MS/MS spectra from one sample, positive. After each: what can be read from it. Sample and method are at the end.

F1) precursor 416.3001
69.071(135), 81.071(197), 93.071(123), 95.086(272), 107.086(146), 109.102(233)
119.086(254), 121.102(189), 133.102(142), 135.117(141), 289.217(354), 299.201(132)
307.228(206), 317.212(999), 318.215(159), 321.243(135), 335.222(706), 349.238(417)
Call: Likely formula C22H38O6 ([M+NH4]+, ion C22H42NO6+). It comes off at 11.7 min.
Assigned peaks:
  317.212 C20H29O3+
  307.228 C19H31O3+
  289.217 C19H29O2+
  135.117 C10H15+
  119.086 C9H11+
  109.102 C8H13+
  107.086 C8H11+
  95.086 C7H11+
  93.071 C7H9+
  81.071 C6H9+
  69.071 C5H9+

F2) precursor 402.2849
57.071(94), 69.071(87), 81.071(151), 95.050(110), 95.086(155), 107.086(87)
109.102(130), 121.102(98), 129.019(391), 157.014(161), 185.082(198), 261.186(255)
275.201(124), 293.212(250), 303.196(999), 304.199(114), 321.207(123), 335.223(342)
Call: Likely formula C21H36O6 ([M+NH4]+, ion C21H40NO6+). It comes off at 11.7 min.
Assigned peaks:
  335.223 C20H31O4+
  321.207 C19H29O4+
  303.196 C19H27O3+
  293.212 C18H29O3+
  275.201 C18H27O2+
  185.082 C9H13O4+
  157.014 C6H5O5+
  129.019 C5H5O4+
  109.102 C8H13+
  107.086 C8H11+
  95.086 C7H11+
  95.050 C6H7O+
  81.071 C6H9+
  69.071 C5H9+
  57.071 C4H9+

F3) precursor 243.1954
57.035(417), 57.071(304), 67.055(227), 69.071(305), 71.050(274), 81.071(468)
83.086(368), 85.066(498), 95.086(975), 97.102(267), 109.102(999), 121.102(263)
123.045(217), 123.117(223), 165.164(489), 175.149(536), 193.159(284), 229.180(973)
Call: Likely formula C14H26O3 ([M+H]+, ion C14H27O3+). It comes off at 11.7 min.
Structure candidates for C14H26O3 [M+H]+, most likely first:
  methyl 11-oxotridecanoate, CCC(=O)CCCCCCCCCC(=O)OC, p=0.14
  none of these, p=0.86
Assigned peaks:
  193.159 C13H21O+
  175.149 C13H19+
  165.164 C12H21+
  123.117 C9H15+
  109.102 C8H13+
  97.102 C7H13+
  95.086 C7H11+
  85.066 C5H9O+
  83.086 C6H11+
  81.071 C6H9+
  71.050 C4H7O+
  69.071 C5H9+
  67.055 C5H7+
  57.071 C4H9+
  57.035 C3H5O+

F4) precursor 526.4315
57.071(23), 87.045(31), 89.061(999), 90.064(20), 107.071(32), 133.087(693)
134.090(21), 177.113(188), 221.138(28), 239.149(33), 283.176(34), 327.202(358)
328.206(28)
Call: Likely formula C27H56O8 ([M+NH4]+, ion C27H60NO8+). Class: Organooxygen compounds. It comes off at 11.7 min.
Structure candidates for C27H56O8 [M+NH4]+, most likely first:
  CCCCCCCCCCCCCOCCOCCOCCOCCOCCOCCOCCO, p=0.19
  CCCCCCCCCCCC(C)OCCOCCOCCOCCOCCOCCOCCO (in silico), p=0.10
  none of these, p=0.71
Assigned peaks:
  327.202 C14H31O8+

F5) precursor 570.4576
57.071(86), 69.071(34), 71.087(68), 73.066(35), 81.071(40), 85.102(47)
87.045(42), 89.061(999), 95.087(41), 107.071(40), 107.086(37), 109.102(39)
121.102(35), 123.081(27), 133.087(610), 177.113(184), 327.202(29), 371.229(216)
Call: Likely formula C29H60O9 ([M+NH4]+, ion C29H64NO9+). Class: Organooxygen compounds. It comes off at 11.8 min.
Structure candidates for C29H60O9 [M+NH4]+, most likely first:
  CCCCCCCCCCCCCOCCOCCOCCOCCOCCOCCOCCOCCO, p=0.30
  CC(C)CCCCCCCCCCOCCOCCOCCOCCOCCOCCOCCOCCO, p=0.07
  none of these, p=0.63
Assigned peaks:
  371.229 C16H35O9+
  177.113 C8H17O4+
  95.087 C7H11+
  89.061 C4H9O2+
  87.045 C4H7O2+
  85.102 C6H13+
  71.087 C5H11+
  57.071 C4H9+

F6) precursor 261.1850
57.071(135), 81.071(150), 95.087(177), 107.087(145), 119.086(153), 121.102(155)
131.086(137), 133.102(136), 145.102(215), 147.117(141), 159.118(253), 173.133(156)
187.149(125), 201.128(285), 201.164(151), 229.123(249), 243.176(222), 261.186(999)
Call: Composition C17H25O2+; not identified further. It comes off at 11.8 min.
Assigned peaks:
  261.186 precursor
  243.176 C17H23O+
  201.128 C14H17O+
  187.149 C14H19+
  173.133 C13H17+
  159.118 C12H15+
  147.117 C11H15+
  131.086 C10H11+
  119.086 C9H11+
  107.087 C8H11+
  95.087 C7H11+
  81.071 C6H9+
  57.071 C4H9+

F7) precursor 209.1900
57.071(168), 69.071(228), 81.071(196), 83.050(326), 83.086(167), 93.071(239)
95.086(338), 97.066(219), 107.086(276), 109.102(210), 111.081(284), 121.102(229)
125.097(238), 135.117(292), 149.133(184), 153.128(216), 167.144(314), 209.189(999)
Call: Composition C14H25O+; not identified further. It comes off at 11.8 min.
Assigned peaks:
  209.189 precursor
  167.144 C11H19O+
  153.128 C10H17O+
  149.133 C11H17+
  135.117 C10H15+
  125.097 C8H13O+
  111.081 C7H11O+
  109.102 C8H13+
  107.086 C8H11+
  97.066 C6H9O+
  95.086 C7H11+
  93.071 C7H9+
  83.086 C6H11+
  83.050 C5H7O+
  81.071 C6H9+
  69.071 C5H9+
  57.071 C4H9+

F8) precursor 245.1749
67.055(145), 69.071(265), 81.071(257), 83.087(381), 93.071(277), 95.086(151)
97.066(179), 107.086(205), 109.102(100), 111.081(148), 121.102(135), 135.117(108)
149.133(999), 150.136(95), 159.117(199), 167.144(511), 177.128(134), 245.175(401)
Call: Likely formula C13H24O4 ([M+H]+, ion C13H25O4+). It comes off at 11.9 min.
Structure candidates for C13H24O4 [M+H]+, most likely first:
  12-methoxy-12-oxododecanoic acid, COC(=O)CCCCCCCCCCC(=O)O, p=0.08
  Brassylic acid, O=C(O)CCCCCCCCCCCC(=O)O, p=0.03
  none of these, p=0.89
Assigned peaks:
  245.175 precursor
  177.128 C12H17O+
  167.144 C11H19O+
  159.117 C12H15+
  149.133 C11H17+
  135.117 C10H15+
  111.081 C7H11O+
  109.102 C8H13+
  107.086 C8H11+
  97.066 C6H9O+
  95.086 C7H11+
  93.071 C7H9+
  83.087 C6H11+
  81.071 C6H9+
  69.071 C5H9+
  67.055 C5H7+

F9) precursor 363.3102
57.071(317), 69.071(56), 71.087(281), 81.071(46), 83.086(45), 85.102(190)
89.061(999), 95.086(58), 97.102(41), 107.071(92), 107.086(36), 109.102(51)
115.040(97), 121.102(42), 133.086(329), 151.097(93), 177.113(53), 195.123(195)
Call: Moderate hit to 3,6,9,12-Tetraoxatetracosan-1-ol, CCCCCCCCCCCCOCCOCCOCCOCCO; C20H42O5 as [M+H]+. The formula is firmer than the structure. Chain isomers are possible. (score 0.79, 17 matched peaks). It comes off at 12.0 min.
Assigned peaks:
  195.123 C8H19O5+
  151.097 C6H15O4+
  107.071 C4H11O3+
  97.102 C7H13+
  85.102 C6H13+
  83.086 C6H11+
  71.087 C5H11+
  69.071 C5H9+
  57.071 C4H9+

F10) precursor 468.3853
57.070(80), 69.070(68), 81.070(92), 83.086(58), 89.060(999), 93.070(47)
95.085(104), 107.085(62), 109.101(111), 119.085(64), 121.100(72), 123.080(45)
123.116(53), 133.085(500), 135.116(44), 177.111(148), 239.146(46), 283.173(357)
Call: Composition C31H50NO2+; not identified further. It comes off at 12.4 min.
Assigned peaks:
  283.173 C19H23O2+
  239.146 C17H19O+
  95.085 C7H11+
  93.070 C7H9+
  83.086 C6H11+
  81.070 C6H9+
  69.070 C5H9+
  57.070 C4H9+

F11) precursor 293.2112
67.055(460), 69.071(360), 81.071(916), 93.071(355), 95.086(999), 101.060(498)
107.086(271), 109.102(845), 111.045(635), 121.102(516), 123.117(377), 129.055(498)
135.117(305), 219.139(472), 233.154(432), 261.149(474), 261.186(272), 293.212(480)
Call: Composition C18H29O3+; not identified further. It comes off at 12.6 min.
Assigned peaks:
  293.212 precursor
  233.154 C15H21O2+
  135.117 C10H15+
  129.055 C6H9O3+
  123.117 C9H15+
  111.045 C6H7O2+
  109.102 C8H13+
  107.086 C8H11+
  101.060 C5H9O2+
  95.086 C7H11+
  93.071 C7H9+
  81.071 C6H9+
  69.071 C5H9+
  67.055 C5H7+

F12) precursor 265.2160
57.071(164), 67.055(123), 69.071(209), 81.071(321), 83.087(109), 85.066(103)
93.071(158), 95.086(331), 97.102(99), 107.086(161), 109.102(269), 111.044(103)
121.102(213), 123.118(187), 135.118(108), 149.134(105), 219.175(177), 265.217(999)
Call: Composition C17H29O2+; not identified further. It comes off at 12.7 min.
Assigned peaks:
  265.217 precursor
  219.175 C15H23O+
  149.134 C11H17+
  135.118 C10H15+
  123.118 C9H15+
  111.044 C6H7O2+
  109.102 C8H13+
  107.086 C8H11+
  97.102 C7H13+
  95.086 C7H11+
  93.071 C7H9+
  85.066 C5H9O+
  83.087 C6H11+
  81.071 C6H9+
  69.071 C5H9+
  67.055 C5H7+
  57.071 C4H9+

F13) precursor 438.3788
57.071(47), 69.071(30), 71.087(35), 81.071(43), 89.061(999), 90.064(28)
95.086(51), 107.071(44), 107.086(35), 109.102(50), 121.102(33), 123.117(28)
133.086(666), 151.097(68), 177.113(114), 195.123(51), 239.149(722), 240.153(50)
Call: Likely formula C23H48O6 ([M+NH4]+, ion C23H52NO6+). Class: Organooxygen compounds. It comes off at 12.7 min.
Structure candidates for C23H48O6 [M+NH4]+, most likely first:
  2-[2-[2-[2-(2-tridecoxyethoxy)ethoxy]ethoxy]ethoxy]ethanol, CCCCCCCCCCCCCOCCOCCOCCOCCOCCO, p=0.22
  CCCCCCCCCCCC(C)OCCOCCOCCOCCOCCO (in silico), p=0.05
  none of these, p=0.73
Assigned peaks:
  195.123 C8H19O5+
  151.097 C6H15O4+
  109.102 C8H13+
  107.071 C4H11O3+
  95.086 C7H11+
  81.071 C6H9+
  57.071 C4H9+

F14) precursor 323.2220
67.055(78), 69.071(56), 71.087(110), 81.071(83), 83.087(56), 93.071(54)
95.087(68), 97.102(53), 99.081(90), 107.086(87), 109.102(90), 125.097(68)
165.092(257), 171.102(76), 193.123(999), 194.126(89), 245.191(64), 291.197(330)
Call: Likely formula C19H30O4 ([M+H]+, ion C19H31O4+). It comes off at 12.7 min.
Assigned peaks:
  291.197 C18H27O3+
  245.191 C17H25O+
  193.123 C12H17O2+
  171.102 C9H15O3+
  165.092 C10H13O2+
  125.097 C8H13O+
  109.102 C8H13+
  107.086 C8H11+
  99.081 C6H11O+
  97.102 C7H13+
  95.087 C7H11+
  93.071 C7H9+
  83.087 C6H11+
  81.071 C6H9+
  71.087 C5H11+
  69.071 C5H9+
  67.055 C5H7+

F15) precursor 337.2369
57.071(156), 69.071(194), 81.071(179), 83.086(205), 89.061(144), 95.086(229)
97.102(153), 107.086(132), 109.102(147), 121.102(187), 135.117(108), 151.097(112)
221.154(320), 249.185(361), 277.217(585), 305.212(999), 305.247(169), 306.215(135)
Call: Composition C20H33O4+; not identified further. It comes off at 12.8 min.
Assigned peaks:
  305.212 C19H29O3+
  151.097 C6H15O4+
  135.117 C10H15+
  109.102 C8H13+
  107.086 C8H11+
  97.102 C7H13+
  95.086 C7H11+
  83.086 C6H11+
  81.071 C6H9+
  69.071 C5H9+
  57.071 C4H9+

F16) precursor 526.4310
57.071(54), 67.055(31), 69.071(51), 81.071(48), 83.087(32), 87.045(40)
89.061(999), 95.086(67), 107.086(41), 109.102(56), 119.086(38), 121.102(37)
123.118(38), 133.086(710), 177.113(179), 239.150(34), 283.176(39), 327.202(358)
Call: Likely formula C27H56O8 ([M+NH4]+, ion C27H60NO8+). Class: Organooxygen compounds. It comes off at 12.8 min.
Structure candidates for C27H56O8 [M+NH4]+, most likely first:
  CCCCCCCCCCCCCOCCOCCOCCOCCOCCOCCOCCO, p=0.19
  CCCCCCCCCCCC(C)OCCOCCOCCOCCOCCOCCOCCO (in silico), p=0.10
  none of these, p=0.71
Assigned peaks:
  109.102 C8H13+
  107.086 C8H11+
  95.086 C7H11+
  81.071 C6H9+
  69.071 C5H9+
  57.071 C4H9+

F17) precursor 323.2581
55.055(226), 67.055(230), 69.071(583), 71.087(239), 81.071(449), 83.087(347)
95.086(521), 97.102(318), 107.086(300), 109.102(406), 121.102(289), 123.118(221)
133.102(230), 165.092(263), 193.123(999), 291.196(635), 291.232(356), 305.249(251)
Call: Composition C20H35O3+; not identified further. It comes off at 12.9 min.
Assigned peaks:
  305.249 C20H33O2+
  193.123 C12H17O2+
  165.092 C10H13O2+
  123.118 C9H15+
  109.102 C8H13+
  107.086 C8H11+
  97.102 C7H13+
  95.086 C7H11+
  83.087 C6H11+
  81.071 C6H9+
  71.087 C5H11+
  69.071 C5H9+
  67.055 C5H7+
  55.055 C4H7+

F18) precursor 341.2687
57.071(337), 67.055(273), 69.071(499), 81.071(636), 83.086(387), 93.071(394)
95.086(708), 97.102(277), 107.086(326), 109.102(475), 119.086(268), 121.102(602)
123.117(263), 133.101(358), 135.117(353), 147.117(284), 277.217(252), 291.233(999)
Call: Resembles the [M+H-H2O]+ spectrum of FA 18:1;O methyl ester (m/z 295.2632); the precursor differs by +CH2O2. That gives C20H37O4+. The link is tentative. It comes off at 12.9 min.
Assigned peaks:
  291.233 C19H31O2+
  147.117 C11H15+
  135.117 C10H15+
  123.117 C9H15+
  119.086 C9H11+
  109.102 C8H13+
  107.086 C8H11+
  97.102 C7H13+
  95.086 C7H11+
  93.071 C7H9+
  83.086 C6H11+
  81.071 C6H9+
  69.071 C5H9+
  67.055 C5H7+
  57.071 C4H9+

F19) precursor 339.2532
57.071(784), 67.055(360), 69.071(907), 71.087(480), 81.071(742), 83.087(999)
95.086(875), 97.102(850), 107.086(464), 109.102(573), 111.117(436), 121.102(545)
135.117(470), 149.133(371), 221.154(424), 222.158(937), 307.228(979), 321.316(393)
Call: Composition C20H35O4+; not identified further. It comes off at 12.9 min.
Assigned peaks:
  307.228 C19H31O3+
  149.133 C11H17+
  135.117 C10H15+
  111.117 C8H15+
  109.102 C8H13+
  107.086 C8H11+
  97.102 C7H13+
  95.086 C7H11+
  83.087 C6H11+
  81.071 C6H9+
  71.087 C5H11+
  69.071 C5H9+
  67.055 C5H7+
  57.071 C4H9+

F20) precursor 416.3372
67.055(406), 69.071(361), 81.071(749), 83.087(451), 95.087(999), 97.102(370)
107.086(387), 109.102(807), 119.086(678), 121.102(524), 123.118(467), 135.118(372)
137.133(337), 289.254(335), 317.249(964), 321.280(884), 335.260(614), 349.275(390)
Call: Likely formula C23H42O5 ([M+NH4]+, ion C23H46NO5+). It comes off at 13.0 min.
Assigned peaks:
  349.275 C22H37O3+
  335.260 C21H35O3+
  321.280 C21H37O2+
  317.249 C21H33O2+
  289.254 C20H33O+
  137.133 C10H17+
  135.118 C10H15+
  123.118 C9H15+
  119.086 C9H11+
  109.102 C8H13+
  107.086 C8H11+
  97.102 C7H13+
  95.087 C7H11+
  83.087 C6H11+
  81.071 C6H9+
  69.071 C5H9+
  67.055 C5H7+

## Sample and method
Listed for the study as a whole: Synechococcus, environmental samples
MS platform: Q Exactive
This injection: method: Pos mode, MS2; material: marine DOM
Study: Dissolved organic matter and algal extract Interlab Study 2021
Keywords: Marine water, Phytoplankton
